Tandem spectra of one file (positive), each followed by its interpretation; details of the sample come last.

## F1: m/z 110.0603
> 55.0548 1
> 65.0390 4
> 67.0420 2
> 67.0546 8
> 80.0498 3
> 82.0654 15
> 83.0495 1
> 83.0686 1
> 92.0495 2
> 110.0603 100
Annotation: The ion is C6H8NO+. Elutes at 79 s.
Fragment ions: 110.0603: C6H8NO+ (precursor) | 92.0495: C6H6N+ (H2O lost) | 83.0495: C5H7O+ (HCN lost) | 82.0654: C5H8N+ (CO lost) | 80.0498: C5H6N+ (CH2O lost) | 67.0546: C5H7+ (HNCO lost) | 65.0390: C5H5+ (CH3NO lost) | 55.0548: C4H7+ (C2HNO lost)

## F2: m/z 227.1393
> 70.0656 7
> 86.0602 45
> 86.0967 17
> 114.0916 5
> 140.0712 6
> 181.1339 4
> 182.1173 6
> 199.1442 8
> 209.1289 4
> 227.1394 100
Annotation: [M+H]+ of C11H18N2O3. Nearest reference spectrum cyclo(L-Leu-L-4-Hyp), CC(C)CC1NC(=O)C2CC(O)CN2C1=O; the fit is partial, so an isomer is as likely. Elutes at 79 s.
Fragment ions: 227.1394: C11H19N2O3+ (precursor) | 199.1442: C10H19N2O2+ (CO lost) | 182.1173: C10H16NO2+ (CH3NO lost) | 181.1339: C10H17N2O+ (CH2O2 lost) | 114.0916: C6H12NO+ | 86.0967: C5H12N+ | 86.0602: C4H8NO+ | 70.0656: C4H8N+

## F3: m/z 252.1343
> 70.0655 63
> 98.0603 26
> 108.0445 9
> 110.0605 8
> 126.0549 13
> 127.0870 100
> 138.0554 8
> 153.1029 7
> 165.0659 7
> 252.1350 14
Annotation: C12H18N3O3+; most likely C12H17N3O3 as [M+H]+. No structure assigned. Elutes at 83 s.
Fragment ions: 252.1350: C12H18N3O3+ (precursor) | 165.0659: C8H9N2O2+ (C4H9NO lost) | 153.1029: C8H13N2O+ (C4H5NO2 lost) | 138.0554: C7H8NO2+ | 127.0870: C6H11N2O+ | 126.0549: C6H8NO2+ | 110.0605: C6H8NO+ | 108.0445: C6H6NO+ | 98.0603: C5H8NO+ | 70.0655: C4H8N+

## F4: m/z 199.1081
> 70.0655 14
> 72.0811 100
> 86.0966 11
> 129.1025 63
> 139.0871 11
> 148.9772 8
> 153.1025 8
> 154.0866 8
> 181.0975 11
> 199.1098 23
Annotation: The ion is C9H15N2O3+. Elutes at 84 s.
Fragment ions: 199.1098: C9H15N2O3+ (precursor) | 181.0975: C9H13N2O2+ (H2O lost) | 154.0866: C8H12NO2+ (CH3NO lost) | 153.1025: C8H13N2O+ (CH2O2 lost) | 139.0871: C7H11N2O+ (C2H4O2 lost) | 129.1025: C6H13N2O+ (C3H2O2 lost) | 86.0966: C5H12N+ | 72.0811: C4H10N+ | 70.0655: C4H8N+

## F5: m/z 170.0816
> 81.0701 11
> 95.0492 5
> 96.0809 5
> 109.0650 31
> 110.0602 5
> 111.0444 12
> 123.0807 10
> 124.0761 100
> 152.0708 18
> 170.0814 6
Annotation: The ion is C8H12NO3+. Elutes at 85 s.
Fragment ions: 170.0814: C8H12NO3+ (precursor) | 152.0708: C8H10NO2+ (H2O lost) | 124.0761: C7H10NO+ (CH2O2 lost) | 111.0444: C6H7O2+ (C2H5NO lost) | 110.0602: C6H8NO+ (C2H4O2 lost) | 109.0650: C7H9O+ (CH3NO2 lost) | 96.0809: C6H10N+ (C2H2O3 lost) | 95.0492: C6H7O+ (C2H5NO2 lost) | 81.0701: C6H9+ (C2H3NO3 lost)

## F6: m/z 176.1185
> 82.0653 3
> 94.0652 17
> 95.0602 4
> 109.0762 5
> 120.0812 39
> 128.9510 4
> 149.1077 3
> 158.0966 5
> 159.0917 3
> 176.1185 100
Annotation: The ion is C10H14N3+. Elutes at 85 s.
Fragment ions: 176.1185: C10H14N3+ (precursor) | 159.0917: C10H11N2+ (NH3 lost) | 149.1077: C9H13N2+ (HCN lost) | 120.0812: C8H10N+ (C2H4N2 lost) | 109.0762: C6H9N2+ (C4H5N lost) | 95.0602: C5H7N2+ (C5H7N lost) | 94.0652: C6H8N+ (C4H6N2 lost) | 82.0653: C5H8N+ (C5H6N2 lost)

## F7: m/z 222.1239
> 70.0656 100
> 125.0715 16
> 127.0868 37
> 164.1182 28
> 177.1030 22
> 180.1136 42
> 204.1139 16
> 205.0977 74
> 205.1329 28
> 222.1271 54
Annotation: No annotation. Elutes at 91 s.

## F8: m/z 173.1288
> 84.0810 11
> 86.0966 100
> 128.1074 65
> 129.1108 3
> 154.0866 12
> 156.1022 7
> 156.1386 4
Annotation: The ion is C8H17N2O2+. Elutes at 92 s.
Candidates for C8H16N2O2 [M+H]+, with the chance of each: N-(5-formamidopentyl)acetamide, CC(=O)NCCCCCNC=O (in silico): 11% | 2-acetamido-4-methylpentanamide, CC(=O)NC(CC(C)C)C(N)=O: 4% | something else: 85%
Fragment ions: 156.1022: C8H14NO2+ (NH3 lost) | 128.1074: C7H14NO+ (CH3NO lost) | 86.0966: C5H12N+ (C3H5NO2 lost) | 84.0810: C5H10N+ (C3H7NO2 lost)

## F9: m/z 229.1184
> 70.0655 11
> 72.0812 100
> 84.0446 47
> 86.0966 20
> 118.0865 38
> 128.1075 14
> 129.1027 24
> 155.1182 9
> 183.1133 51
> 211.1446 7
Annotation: The ion is C10H17N2O4+. Likely class: Carboxylic acids and derivatives. Elutes at 92 s.
Candidates for C10H16N2O4 [M+H]+, with the chance of each: Pyroglutamylvaline, CC(C)C(NC(=O)C1CCC(=O)N1)C(=O)O: 29% | 3-(3,6-dioxo-5-propan-2-ylpiperazin-2-yl)propanoic acid, CC(C)C1NC(=O)C(CCC(=O)O)NC1=O: 7% | something else: 64%
Fragment ions: 183.1133: C9H15N2O2+ (CH2O2 lost) | 155.1182: C8H15N2O+ (C2H2O3 lost) | 129.1027: C6H13N2O+ | 128.1075: C7H14NO+ | 118.0865: C5H12NO2+ | 86.0966: C5H12N+ | 84.0446: C4H6NO+ | 72.0812: C4H10N+ | 70.0655: C4H8N+

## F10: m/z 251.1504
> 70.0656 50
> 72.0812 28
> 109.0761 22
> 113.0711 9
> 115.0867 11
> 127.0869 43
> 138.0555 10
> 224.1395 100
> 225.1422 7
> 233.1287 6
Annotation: Ion formula probably C12H19N4O2+. Elutes at 93 s.
Fragment ions: 224.1395: C11H18N3O2+ (HCN lost) | 138.0555: C7H8NO2+ | 127.0869: C6H11N2O+ | 115.0867: C5H11N2O+ | 113.0711: C5H9N2O+ | 109.0761: C6H9N2+ | 72.0812: C4H10N+ | 70.0656: C4H8N+

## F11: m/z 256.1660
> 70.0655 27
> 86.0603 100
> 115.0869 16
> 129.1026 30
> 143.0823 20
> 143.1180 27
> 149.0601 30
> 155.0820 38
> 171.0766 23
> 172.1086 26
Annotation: C12H22N3O3+; most likely C12H21N3O3 as [M+H]+. No structure assigned. Elutes at 93 s.
Fragment ions: 172.1086: C7H14N3O2+ (C5H8O lost) | 171.0766: C7H11N2O3+ (C5H11N lost) | 155.0820: C7H11N2O2+ | 149.0601: C9H9O2+ | 143.1180: C7H15N2O+ | 143.0823: C6H11N2O2+ | 129.1026: C6H13N2O+ | 115.0869: C5H11N2O+ | 86.0603: C4H8NO+ | 70.0655: C4H8N+

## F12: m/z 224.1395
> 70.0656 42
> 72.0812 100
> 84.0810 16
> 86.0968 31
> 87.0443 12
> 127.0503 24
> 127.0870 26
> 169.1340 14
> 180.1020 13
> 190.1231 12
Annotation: Ion formula probably C11H18N3O2+. Elutes at 95 s.
Fragment ions: 180.1020: C10H14NO2+ (CH4N2 lost) | 169.1340: C9H17N2O+ (C2HNO lost) | 127.0870: C6H11N2O+ (C5H7NO lost) | 127.0503: C5H7N2O2+ (C6H11N lost) | 87.0443: C4H7O2+ | 86.0968: C5H12N+ | 84.0810: C5H10N+ | 72.0812: C4H10N+ | 70.0656: C4H8N+

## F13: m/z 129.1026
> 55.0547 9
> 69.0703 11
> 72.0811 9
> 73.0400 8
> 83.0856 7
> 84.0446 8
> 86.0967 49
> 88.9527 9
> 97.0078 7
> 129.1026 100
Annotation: The ion is C6H13N2O+. Elutes at 95 s.
Fragment ions: 129.1026: C6H13N2O+ (precursor) | 86.0967: C5H12N+ (HNCO lost) | 84.0446: C4H6NO+ (C2H7N lost) | 73.0400: C2H5N2O+ (C4H8 lost) | 72.0811: C4H10N+ (C2H3NO lost) | 69.0703: C5H9+ (CH4N2O lost) | 55.0547: C4H7+ (C2H6N2O lost)

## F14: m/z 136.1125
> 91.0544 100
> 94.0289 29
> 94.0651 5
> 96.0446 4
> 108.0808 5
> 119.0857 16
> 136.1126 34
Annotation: The ion is C9H14N+. Elutes at 95 s.
Fragment ions: 136.1126: C9H14N+ (precursor) | 119.0857: C9H11+ (NH3 lost) | 108.0808: C7H10N+ (C2H4 lost) | 94.0651: C6H8N+ (C3H6 lost) | 91.0544: C7H7+ (C2H7N lost)

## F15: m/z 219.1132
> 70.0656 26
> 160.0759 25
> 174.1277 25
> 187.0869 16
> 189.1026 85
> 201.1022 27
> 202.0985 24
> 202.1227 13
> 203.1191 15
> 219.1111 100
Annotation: Not annotated. Elutes at 98 s.

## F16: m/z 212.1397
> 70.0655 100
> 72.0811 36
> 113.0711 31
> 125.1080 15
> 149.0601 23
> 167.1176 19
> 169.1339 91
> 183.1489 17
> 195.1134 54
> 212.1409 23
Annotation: The ion is C10H18N3O2+. Elutes at 99 s.
Fragment ions: 212.1409: C10H18N3O2+ (precursor) | 195.1134: C10H15N2O2+ (NH3 lost) | 169.1339: C9H17N2O+ (HNCO lost) | 167.1176: C9H15N2O+ (CH3NO lost) | 125.1080: C7H13N2+ (C3H5NO2 lost) | 113.0711: C5H9N2O+ (C5H9NO lost) | 72.0811: C4H10N+ | 70.0655: C4H8N+

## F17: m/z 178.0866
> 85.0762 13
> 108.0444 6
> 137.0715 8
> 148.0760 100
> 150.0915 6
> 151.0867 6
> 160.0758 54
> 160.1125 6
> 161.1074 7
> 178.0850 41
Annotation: The ion is C10H12NO2+. Elutes at 100 s.
Fragment ions: 178.0850: C10H12NO2+ (precursor) | 160.0758: C10H10NO+ (H2O lost) | 150.0915: C9H12NO+ (CO lost) | 148.0760: C9H10NO+ (CH2O lost) | 108.0444: C6H6NO+ (C4H6O lost)

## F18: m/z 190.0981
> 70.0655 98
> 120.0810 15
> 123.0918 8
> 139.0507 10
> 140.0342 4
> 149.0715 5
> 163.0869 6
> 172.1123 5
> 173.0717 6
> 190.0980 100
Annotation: Ion formula probably C10H12N3O+. Elutes at 101 s.
Fragment ions: 190.0980: C10H12N3O+ (precursor) | 173.0717: C10H9N2O+ (NH3 lost) | 163.0869: C9H11N2O+ (HCN lost) | 149.0715: C8H9N2O+ (C2H3N lost) | 123.0918: C7H11N2+ (C3HNO lost) | 120.0810: C8H10N+ (C2H2N2O lost) | 70.0655: C4H8N+

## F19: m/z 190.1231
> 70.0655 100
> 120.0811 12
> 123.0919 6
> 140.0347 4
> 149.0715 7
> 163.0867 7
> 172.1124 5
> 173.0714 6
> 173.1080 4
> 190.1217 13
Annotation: The ion is C12H16NO+. Elutes at 102 s.
Fragment ions: 190.1217: C12H16NO+ (precursor) | 172.1124: C12H14N+ (H2O lost) | 120.0811: C8H10N+ (C4H6O lost) | 70.0655: C4H8N+

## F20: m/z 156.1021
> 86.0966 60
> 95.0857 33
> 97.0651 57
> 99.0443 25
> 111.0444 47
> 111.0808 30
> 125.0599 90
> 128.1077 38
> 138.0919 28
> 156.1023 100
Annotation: The ion is C8H14NO2+. Elutes at 104 s.
Fragment ions: 156.1023: C8H14NO2+ (precursor) | 138.0919: C8H12NO+ (H2O lost) | 128.1077: C7H14NO+ (CO lost) | 125.0599: C7H9O2+ (CH5N lost) | 111.0808: C7H11O+ (CH3NO lost) | 111.0444: C6H7O2+ (C2H7N lost) | 99.0443: C5H7O2+ (C3H7N lost) | 97.0651: C6H9O+ (C2H5NO lost) | 95.0857: C7H11+ (CH3NO2 lost) | 86.0966: C5H12N+ (C3H2O2 lost)

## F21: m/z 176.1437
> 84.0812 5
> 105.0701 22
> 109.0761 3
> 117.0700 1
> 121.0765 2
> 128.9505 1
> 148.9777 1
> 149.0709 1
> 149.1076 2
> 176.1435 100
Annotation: The ion is C12H18N+. Elutes at 105 s.
Fragment ions: 176.1435: C12H18N+ (precursor) | 117.0700: C9H9+ (C3H9N lost) | 105.0701: C8H9+ (C4H9N lost) | 84.0812: C5H10N+ (C7H8 lost)

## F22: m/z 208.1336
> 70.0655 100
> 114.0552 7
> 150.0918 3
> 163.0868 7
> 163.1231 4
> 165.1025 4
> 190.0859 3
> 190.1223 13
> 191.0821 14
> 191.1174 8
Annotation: The ion is C12H18NO2+. Elutes at 106 s.
Fragment ions: 190.1223: C12H16NO+ (H2O lost) | 114.0552: C5H8NO2+ (C7H10 lost) | 70.0655: C4H8N+

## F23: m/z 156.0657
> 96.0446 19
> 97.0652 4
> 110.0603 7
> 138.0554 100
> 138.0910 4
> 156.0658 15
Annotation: C7H10NO3+; most likely C7H9NO3 as [M+H]+. No structure assigned. Elutes at 108 s.
Candidates for C7H9NO3 [M+H]+, with the chance of each: 3-(5-oxo-1,2-dihydropyrrol-4-yl)propanoic acid, O=C(O)CCC1=CCNC1=O: 21% | 3-(5-methyl-1,3-oxazol-4-yl)propanoic acid, Cc1ocnc1CCC(=O)O: 5% | something else: 74%
Fragment ions: 156.0658: C7H10NO3+ (precursor) | 138.0554: C7H8NO2+ (H2O lost) | 110.0603: C6H8NO+ (CH2O2 lost) | 97.0652: C6H9O+ (CHNO2 lost) | 96.0446: C5H6NO+ (C2H4O2 lost)

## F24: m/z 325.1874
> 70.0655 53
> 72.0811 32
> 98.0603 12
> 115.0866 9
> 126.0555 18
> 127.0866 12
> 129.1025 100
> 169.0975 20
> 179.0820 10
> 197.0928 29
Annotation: C15H25N4O4+; most likely C15H24N4O4 as [M+H]+. No structure assigned. Elutes at 109 s.
Candidates for C15H24N4O4 [M+H]+, with the chance of each: CC(NC(=O)C1CCCN1C=O)C(=O)NCC(=O)N1CCCC1 (in silico): 16% | something else: 84%
Fragment ions: 197.0928: C9H13N2O3+ | 179.0820: C9H11N2O2+ | 169.0975: C8H13N2O2+ | 129.1025: C6H13N2O+ | 127.0866: C6H11N2O+ | 126.0555: C6H8NO2+ | 115.0866: C5H11N2O+ | 98.0603: C5H8NO+ | 72.0811: C4H10N+ | 70.0655: C4H8N+

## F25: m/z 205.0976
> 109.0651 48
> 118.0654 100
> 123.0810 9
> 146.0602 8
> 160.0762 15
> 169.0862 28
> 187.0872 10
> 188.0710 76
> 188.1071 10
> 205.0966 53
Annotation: The ion is C11H13N2O2+. Elutes at 109 s.
Fragment ions: 205.0966: C11H13N2O2+ (precursor) | 188.0710: C11H10NO2+ (NH3 lost) | 187.0872: C11H11N2O+ (H2O lost) | 160.0762: C10H10NO+ (CH3NO lost) | 146.0602: C9H8NO+ (C2H5NO lost) | 123.0810: C8H11O+ (C3H2N2O lost) | 118.0654: C8H8N+ (C3H5NO2 lost) | 109.0651: C7H9O+ (C4H4N2O lost)

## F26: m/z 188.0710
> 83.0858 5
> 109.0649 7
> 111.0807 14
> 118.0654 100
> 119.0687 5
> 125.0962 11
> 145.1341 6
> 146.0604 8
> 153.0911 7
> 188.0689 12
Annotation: The ion is C11H10NO2+. Elutes at 109 s.
Fragment ions: 188.0689: C11H10NO2+ (precursor) | 146.0604: C9H8NO+ (C2H2O lost) | 118.0654: C8H8N+ (C3H2O2 lost)

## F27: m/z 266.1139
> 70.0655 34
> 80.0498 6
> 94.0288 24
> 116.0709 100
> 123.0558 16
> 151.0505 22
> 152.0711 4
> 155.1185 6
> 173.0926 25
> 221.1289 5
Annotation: C12H16N3O4+; most likely C12H15N3O4 as [M+H]+. No structure assigned. Elutes at 110 s.
Candidates for C12H15N3O4 [M+H]+, with the chance of each: O=C(NCC(=O)N1CCCC1C(=O)O)c1ccc[nH]1 (in silico): 21% | something else: 79%
Fragment ions: 173.0926: C7H13N2O3+ (C5H3NO lost) | 151.0505: C7H7N2O2+ | 123.0558: C6H7N2O+ | 116.0709: C5H10NO2+ | 94.0288: C5H4NO+ | 80.0498: C5H6N+ | 70.0655: C4H8N+

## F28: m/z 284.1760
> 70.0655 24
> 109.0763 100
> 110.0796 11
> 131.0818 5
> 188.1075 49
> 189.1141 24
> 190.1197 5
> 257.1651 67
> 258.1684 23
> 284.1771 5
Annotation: The ion is C17H22N3O+. Elutes at 112 s.
Fragment ions: 284.1771: C17H22N3O+ (precursor) | 257.1651: C16H21N2O+ (HCN lost) | 188.1075: C12H14NO+ (C5H8N2 lost) | 109.0763: C6H9N2+ | 70.0655: C4H8N+

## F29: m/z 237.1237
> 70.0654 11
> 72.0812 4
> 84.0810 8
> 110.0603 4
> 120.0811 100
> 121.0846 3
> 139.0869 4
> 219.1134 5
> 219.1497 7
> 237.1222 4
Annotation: C12H17N2O3+; most likely C12H16N2O3 as [M+H]+. No structure assigned. Elutes at 113 s.
Fragment ions: 237.1222: C12H17N2O3+ (precursor) | 219.1134: C12H15N2O2+ (H2O lost) | 120.0811: C8H10N+ | 110.0603: C6H8NO+ | 84.0810: C5H10N+ | 70.0654: C4H8N+

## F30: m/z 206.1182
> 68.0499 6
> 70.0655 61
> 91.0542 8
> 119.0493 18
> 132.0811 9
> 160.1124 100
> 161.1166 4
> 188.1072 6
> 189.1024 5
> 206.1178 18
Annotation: C12H16NO2+; most likely C12H15NO2 as [M+H]+. No structure assigned. Elutes at 113 s.
Candidates for C12H15NO2 [M+H]+, with the chance of each: (3-methylphenyl) pyrrolidine-2-carboxylate, Cc1cccc(OC(=O)C2CCCN2)c1: 5% | O=C(C1CCCN1)C(O)c1ccccc1 (in silico): 5% | something else: 90%
Fragment ions: 206.1178: C12H16NO2+ (precursor) | 188.1072: C12H14NO+ (H2O lost) | 160.1124: C11H14N+ (CH2O2 lost) | 132.0811: C9H10N+ (C3H6O2 lost) | 119.0493: C8H7O+ (C4H9NO lost) | 91.0542: C7H7+ | 70.0655: C4H8N+ | 68.0499: C4H6N+

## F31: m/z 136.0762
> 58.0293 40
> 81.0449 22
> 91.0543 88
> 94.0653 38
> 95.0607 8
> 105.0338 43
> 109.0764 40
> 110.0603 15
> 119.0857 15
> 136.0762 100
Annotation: The ion is C8H10NO+. Elutes at 114 s.
Fragment ions: 136.0762: C8H10NO+ (precursor) | 110.0603: C6H8NO+ (C2H2 lost) | 105.0338: C7H5O+ (CH5N lost) | 94.0653: C6H8N+ (C2H2O lost) | 91.0543: C7H7+ (CH3NO lost) | 58.0293: C2H4NO+ (C6H6 lost)

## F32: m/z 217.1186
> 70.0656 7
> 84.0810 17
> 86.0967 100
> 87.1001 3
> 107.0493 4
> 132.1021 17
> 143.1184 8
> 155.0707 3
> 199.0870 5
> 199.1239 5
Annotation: C9H17N2O4+; most likely C9H16N2O4 as [M+H]+. No structure assigned. Likely class: Carboxylic acids and derivatives. Elutes at 114 s.
Candidates for C9H16N2O4 [M+H]+, with the chance of each: 2-[(2-formamidoacetyl)amino]-4-methylpentanoic acid, CC(C)CC(NC(=O)CNC=O)C(=O)O: 18% | something else: 82%
Fragment ions: 143.1184: C7H15N2O+ (C2H2O3 lost) | 132.1021: C6H14NO2+ (C3H3NO2 lost) | 86.0967: C5H12N+ | 84.0810: C5H10N+ | 70.0656: C4H8N+

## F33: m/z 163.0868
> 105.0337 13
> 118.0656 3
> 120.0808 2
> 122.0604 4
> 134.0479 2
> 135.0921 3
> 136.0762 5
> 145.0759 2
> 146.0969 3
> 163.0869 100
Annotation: The ion is C9H11N2O+. Elutes at 115 s.
Fragment ions: 163.0869: C9H11N2O+ (precursor) | 145.0759: C9H9N2+ (H2O lost) | 136.0762: C8H10NO+ (HCN lost) | 135.0921: C8H11N2+ (CO lost) | 134.0479: C7H6N2O+• | 122.0604: C7H8NO+ (C2H3N lost) | 120.0808: C8H10N+ (HNCO lost) | 118.0656: C8H8N+ (CH3NO lost) | 105.0337: C7H5O+ (C2H6N2 lost)

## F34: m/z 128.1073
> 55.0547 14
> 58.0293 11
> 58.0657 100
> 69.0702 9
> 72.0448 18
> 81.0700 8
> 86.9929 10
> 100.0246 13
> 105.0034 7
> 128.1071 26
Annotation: The ion is C7H14NO+. Elutes at 117 s.
Fragment ions: 128.1071: C7H14NO+ (precursor) | 81.0700: C6H9+ (CH5NO lost) | 72.0448: C3H6NO+ (C4H8 lost) | 69.0702: C5H9+ (C2H5NO lost) | 58.0657: C3H8N+ (C4H6O lost) | 58.0293: C2H4NO+ (C5H10 lost) | 55.0547: C4H7+ (C3H7NO lost)

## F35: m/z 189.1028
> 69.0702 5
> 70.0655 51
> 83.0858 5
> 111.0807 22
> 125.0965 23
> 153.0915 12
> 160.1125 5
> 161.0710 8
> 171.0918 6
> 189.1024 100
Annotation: The ion is C11H13N2O+. Elutes at 117 s.
Fragment ions: 189.1024: C11H13N2O+ (precursor) | 171.0918: C11H11N2+ (H2O lost) | 161.0710: C9H9N2O+ (C2H4 lost) | 111.0807: C7H11O+ (C4H2N2 lost) | 70.0655: C4H8N+ | 69.0702: C5H9+

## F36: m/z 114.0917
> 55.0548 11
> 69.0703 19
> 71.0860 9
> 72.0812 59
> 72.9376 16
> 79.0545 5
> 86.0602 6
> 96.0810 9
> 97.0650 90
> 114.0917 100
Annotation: The ion is C6H12NO+. Elutes at 118 s.
Fragment ions: 114.0917: C6H12NO+ (precursor) | 97.0650: C6H9O+ (NH3 lost) | 96.0810: C6H10N+ (H2O lost) | 86.0602: C4H8NO+ (C2H4 lost) | 79.0545: C6H7+ (H2O + NH3 lost) | 72.0812: C4H10N+ (C2H2O lost) | 71.0860: C5H11+ (HNCO lost) | 69.0703: C5H9+ (CH3NO lost) | 55.0548: C4H7+ (C2H5NO lost)

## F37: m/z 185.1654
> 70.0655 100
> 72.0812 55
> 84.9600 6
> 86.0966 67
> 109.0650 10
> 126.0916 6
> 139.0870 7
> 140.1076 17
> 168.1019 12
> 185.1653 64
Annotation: The ion is C10H21N2O+. Elutes at 119 s.
Fragment ions: 185.1653: C10H21N2O+ (precursor) | 140.1076: C8H14NO+ (C2H7N lost) | 126.0916: C7H12NO+ (C3H9N lost) | 86.0966: C5H12N+ (C5H9NO lost) | 72.0812: C4H10N+ | 70.0655: C4H8N+

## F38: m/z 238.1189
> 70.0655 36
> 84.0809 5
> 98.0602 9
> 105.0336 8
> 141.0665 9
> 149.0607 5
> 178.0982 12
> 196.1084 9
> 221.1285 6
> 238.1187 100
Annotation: The ion is C11H16N3O3+. Elutes at 119 s.
Fragment ions: 238.1187: C11H16N3O3+ (precursor) | 196.1084: C9H14N3O2+ (C2H2O lost) | 178.0982: C9H12N3O+ (C2H4O2 lost) | 149.0607: C9H9O2+ (C2H7N3O lost) | 141.0665: C6H9N2O2+ (C5H7NO lost) | 105.0336: C7H5O+ | 98.0602: C5H8NO+ | 84.0809: C5H10N+ | 70.0655: C4H8N+

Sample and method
Organism or sample type: Homo sapiens
Instrument: Q Exactive
Treatment: hydrogen peroxide bleaching
Method: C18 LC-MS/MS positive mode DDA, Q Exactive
Material: tooth crown (enamel and dentin)
Study: phase 3 300 human teeth samples
